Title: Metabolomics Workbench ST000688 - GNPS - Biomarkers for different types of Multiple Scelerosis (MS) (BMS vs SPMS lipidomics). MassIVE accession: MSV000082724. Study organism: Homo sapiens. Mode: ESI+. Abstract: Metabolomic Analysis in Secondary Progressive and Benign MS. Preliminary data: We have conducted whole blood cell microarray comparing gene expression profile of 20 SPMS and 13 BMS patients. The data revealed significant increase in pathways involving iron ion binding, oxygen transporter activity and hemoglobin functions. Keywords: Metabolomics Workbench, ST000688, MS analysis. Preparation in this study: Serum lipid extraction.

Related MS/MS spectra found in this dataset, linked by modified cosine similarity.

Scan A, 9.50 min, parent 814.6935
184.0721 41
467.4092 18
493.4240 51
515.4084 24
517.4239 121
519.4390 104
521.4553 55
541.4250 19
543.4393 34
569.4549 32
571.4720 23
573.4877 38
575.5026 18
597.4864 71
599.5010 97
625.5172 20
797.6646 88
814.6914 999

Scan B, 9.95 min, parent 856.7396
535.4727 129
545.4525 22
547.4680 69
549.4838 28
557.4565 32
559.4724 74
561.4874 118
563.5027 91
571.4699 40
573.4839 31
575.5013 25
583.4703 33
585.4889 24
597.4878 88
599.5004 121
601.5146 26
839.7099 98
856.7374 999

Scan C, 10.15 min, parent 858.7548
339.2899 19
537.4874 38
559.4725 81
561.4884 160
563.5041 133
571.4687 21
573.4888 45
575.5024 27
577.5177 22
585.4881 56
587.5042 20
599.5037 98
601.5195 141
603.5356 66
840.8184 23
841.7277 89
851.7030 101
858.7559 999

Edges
B - A: 42.0461 (+C3H6)
C - B: 2.0151 (+H2)

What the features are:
B: Lipid: TG 51:5 (C54H94O6, [M+NH4]+).
A: [M+NH4]+ of TG 48:5, C51H88O6 (rule-based lipid annotation). Sum composition; the individual chains are not resolved.
C: Level 3: TG 51:4 | C54H96O6 | [M+NH4]+.
